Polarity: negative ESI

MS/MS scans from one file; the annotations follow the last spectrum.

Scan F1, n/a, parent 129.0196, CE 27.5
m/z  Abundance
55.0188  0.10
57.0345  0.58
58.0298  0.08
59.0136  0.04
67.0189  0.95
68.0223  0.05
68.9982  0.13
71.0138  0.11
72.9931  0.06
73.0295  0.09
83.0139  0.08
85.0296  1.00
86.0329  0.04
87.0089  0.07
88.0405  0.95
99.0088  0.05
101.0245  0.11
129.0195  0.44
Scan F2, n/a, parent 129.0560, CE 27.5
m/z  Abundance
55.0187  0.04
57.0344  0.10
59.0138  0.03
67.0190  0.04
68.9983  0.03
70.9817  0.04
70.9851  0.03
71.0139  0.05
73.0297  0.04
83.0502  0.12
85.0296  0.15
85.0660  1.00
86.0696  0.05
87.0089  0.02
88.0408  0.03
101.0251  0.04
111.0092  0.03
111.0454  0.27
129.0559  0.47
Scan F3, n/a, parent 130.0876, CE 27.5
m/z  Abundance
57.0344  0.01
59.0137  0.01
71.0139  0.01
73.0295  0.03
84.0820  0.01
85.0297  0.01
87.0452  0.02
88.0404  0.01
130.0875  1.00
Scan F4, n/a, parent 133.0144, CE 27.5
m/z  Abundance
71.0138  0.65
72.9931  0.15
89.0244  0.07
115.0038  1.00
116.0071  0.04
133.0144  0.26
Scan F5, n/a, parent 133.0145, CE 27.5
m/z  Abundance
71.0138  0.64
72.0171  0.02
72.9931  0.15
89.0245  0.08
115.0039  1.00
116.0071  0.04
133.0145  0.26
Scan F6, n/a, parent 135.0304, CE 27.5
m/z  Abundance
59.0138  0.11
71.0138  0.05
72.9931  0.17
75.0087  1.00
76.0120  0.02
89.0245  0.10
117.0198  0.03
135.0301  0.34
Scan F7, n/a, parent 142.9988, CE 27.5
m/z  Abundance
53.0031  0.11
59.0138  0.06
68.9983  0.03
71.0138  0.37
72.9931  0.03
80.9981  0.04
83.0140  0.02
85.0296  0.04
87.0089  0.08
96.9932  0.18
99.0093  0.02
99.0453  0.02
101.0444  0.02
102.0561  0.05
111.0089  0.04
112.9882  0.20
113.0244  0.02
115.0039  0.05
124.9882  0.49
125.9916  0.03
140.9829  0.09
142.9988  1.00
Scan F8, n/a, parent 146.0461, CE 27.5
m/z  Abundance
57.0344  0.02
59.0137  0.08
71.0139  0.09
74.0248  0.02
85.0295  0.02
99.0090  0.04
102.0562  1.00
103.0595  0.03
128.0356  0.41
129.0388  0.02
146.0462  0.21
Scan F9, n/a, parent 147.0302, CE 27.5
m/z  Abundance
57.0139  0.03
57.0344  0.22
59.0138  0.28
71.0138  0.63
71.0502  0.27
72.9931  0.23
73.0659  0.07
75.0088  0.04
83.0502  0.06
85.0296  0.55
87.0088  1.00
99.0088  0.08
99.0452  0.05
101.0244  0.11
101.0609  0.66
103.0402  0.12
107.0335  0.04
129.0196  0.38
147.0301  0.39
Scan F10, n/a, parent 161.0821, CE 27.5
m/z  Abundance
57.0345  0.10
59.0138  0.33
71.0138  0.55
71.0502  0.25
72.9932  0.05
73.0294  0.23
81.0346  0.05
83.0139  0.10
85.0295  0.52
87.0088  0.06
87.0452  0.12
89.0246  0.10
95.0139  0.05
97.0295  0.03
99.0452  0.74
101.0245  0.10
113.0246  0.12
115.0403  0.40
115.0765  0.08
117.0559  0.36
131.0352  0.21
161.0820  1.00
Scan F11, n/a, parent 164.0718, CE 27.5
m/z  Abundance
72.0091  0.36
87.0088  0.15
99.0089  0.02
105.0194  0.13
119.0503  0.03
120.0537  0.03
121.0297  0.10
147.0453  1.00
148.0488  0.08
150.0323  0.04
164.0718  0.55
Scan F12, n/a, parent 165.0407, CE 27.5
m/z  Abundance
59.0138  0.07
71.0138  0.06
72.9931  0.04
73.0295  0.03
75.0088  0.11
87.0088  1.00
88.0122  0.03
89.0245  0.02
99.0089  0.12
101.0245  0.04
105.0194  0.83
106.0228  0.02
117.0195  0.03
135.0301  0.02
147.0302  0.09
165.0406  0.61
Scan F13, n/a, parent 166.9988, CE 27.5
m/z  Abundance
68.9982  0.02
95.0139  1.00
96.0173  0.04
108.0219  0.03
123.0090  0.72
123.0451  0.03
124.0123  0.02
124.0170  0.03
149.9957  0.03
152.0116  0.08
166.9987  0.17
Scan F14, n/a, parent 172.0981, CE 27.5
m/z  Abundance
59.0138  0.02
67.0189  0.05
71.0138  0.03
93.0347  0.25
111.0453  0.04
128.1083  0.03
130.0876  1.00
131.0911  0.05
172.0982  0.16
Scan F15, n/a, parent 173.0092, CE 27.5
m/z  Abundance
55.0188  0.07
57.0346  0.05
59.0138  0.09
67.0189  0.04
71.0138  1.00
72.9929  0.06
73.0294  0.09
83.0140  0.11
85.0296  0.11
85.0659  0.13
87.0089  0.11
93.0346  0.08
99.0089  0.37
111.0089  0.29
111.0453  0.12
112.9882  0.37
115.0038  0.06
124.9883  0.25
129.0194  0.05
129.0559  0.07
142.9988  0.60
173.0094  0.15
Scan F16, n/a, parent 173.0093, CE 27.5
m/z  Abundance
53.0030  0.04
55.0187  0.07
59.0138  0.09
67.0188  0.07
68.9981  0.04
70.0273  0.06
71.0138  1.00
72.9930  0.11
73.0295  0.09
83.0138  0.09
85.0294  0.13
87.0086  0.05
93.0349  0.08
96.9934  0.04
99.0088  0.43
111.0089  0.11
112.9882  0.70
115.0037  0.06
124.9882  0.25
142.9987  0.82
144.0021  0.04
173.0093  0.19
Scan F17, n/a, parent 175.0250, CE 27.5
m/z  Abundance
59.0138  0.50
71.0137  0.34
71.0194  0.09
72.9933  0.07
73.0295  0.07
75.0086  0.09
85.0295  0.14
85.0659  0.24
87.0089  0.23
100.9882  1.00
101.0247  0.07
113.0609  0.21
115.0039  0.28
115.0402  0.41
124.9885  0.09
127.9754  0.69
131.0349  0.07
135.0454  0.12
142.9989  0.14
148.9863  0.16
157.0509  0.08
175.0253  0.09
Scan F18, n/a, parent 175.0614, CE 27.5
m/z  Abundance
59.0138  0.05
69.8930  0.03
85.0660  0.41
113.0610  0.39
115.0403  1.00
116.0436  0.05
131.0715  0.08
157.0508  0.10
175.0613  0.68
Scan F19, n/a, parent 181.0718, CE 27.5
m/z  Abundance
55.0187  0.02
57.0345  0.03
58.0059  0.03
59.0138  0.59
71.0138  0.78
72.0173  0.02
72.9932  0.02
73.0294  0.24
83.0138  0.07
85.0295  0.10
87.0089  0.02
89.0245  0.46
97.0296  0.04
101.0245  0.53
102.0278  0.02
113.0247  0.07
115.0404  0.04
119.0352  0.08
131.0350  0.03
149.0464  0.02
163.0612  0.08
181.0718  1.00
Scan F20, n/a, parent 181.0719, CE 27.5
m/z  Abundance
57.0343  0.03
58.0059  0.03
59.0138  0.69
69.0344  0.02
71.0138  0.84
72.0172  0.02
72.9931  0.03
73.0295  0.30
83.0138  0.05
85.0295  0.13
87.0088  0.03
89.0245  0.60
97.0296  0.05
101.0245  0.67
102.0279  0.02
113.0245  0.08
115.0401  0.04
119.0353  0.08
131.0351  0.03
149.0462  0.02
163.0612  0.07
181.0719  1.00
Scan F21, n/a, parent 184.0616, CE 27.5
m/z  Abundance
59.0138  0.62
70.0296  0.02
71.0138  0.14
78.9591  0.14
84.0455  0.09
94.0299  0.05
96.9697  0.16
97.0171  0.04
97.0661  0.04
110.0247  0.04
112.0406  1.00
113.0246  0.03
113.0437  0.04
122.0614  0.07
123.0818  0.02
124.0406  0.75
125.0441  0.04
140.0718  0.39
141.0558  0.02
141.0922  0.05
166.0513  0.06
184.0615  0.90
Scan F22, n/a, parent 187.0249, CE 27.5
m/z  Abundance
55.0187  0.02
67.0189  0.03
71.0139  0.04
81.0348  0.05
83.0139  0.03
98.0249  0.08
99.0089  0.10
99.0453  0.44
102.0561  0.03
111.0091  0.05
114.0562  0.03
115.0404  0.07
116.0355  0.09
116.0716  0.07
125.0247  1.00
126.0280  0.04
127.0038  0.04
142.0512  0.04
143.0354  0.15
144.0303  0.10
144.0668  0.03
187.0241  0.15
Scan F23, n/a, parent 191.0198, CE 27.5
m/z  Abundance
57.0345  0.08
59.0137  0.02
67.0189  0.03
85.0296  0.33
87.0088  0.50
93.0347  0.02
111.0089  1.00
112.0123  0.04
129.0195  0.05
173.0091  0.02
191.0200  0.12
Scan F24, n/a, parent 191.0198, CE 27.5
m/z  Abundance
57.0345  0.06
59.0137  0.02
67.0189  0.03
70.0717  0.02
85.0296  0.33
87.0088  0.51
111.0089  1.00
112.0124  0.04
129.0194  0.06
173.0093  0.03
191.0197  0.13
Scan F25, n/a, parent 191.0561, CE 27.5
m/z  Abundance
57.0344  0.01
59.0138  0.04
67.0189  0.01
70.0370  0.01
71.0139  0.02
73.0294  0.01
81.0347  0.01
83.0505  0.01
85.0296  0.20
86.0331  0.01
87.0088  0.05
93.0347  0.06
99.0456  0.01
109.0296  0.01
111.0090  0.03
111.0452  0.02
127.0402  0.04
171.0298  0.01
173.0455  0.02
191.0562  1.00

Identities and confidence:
F1 (129.0196): Composition C5H5O4-; not identified further.
F2 (129.0560): Composition C6H9O3-; not identified further.
F3 (130.0876): Composition C6H12NO2-; not identified further. Class: Carboxylic acids and derivatives.
F4 (133.0144): Composition C4H5O5-; not identified further.
F5 (133.0145): Composition C4H5O5-; not identified further. Class: Hydroxy acids and derivatives.
F6 (135.0304): Threonic acid, C4H8O5, [M-H]-, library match (level 2). SMILES O=C(O)C(O)C(O)CO
F7 (142.9988): Level 4: C5H3O5-.
F8 (146.0461): glutamic acid, NC(CCC(=O)O)C(=O)O; C5H9NO4, [M-H]-. No standard was run.
Possible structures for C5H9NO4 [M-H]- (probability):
  glutamic acid, NC(CCC(=O)O)C(=O)O (0.93)
  not listed (0.07)
F9 (147.0302): Composition C5H7O5-; not identified further.
F10 (161.0821): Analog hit: 1,5-anhydro-glucitol | OCC1OCC(O)C(O)C1O | [M-H]- | delta -1.9793 | +CH2 -O. Likely C7H14O4, observed as [M-H]-. Treat the relationship as a lead only.
F11 (164.0718): Level 2: Phenylalanine | C9H11NO2 | [M-H]- | NC(Cc1ccccc1)C(=O)O
F12 (165.0407): Composition C5H9O6-; not identified further.
F13 (166.9988): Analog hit: patulin | O=C1C=C2C(=CCOC2O)O1 | [M-H]- | delta +13.9793 | +O -H2. Likely C7H4O5, observed as [M-H]-. The formula is firmer than the structure.
F14 (172.0981): Composition C8H14NO3-; not identified further.
F15 (173.0092): C6H6O6, [M-H]-: Dehydroascorbic acid or an isomer (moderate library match). O=C1OC(C(O)CO)C(=O)C1=O
F16 (173.0093): Dehydroascorbic acid, C6H6O6, [M-H]-, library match (level 2). SMILES C(O)(CO)C1OC(=O)C(=O)C1=O
F17 (175.0250): Composition C6H7O6-; not identified further.
F18 (175.0614): C7H12O5, seen as [M-H]-. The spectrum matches 2-Isopropylmalic acid, CC(C)C(O)(CC(=O)O)C(=O)O (MSI level 2).
F19 (181.0718): Formula C6H14O6, ion [M-H]-. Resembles Mannitol (OCC(O)C(O)C(O)C(O)CO) but not peak for peak; possibly an isomer.
F20 (181.0719): [M-H]- of C6H14O6. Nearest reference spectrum Mannitol, OCC(O)C(O)C(O)C(O)CO; the fit is partial, so an isomer is as likely.
F21 (184.0616): Composition C8H10NO4-; not identified further.
F22 (187.0249): Likely formula C7H8O6 ([M-H]-, ion C7H7O6-).
F23 (191.0198): [M-H]- of Citric acid (C6H8O7); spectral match. O=C(O)CC(O)(CC(=O)O)C(=O)O
F24 (191.0198): C6H8O7, seen as [M-H]-. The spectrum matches Citric acid, O=C(O)CC(O)(CC(=O)O)C(=O)O (MSI level 2). A positional isomer or stereoisomer could give the same spectrum.
F25 (191.0561): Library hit: Quinic acid; C7H12O6; [M-H]-; O=C(O)C1(O)CC(O)C(O)C(O)C1.
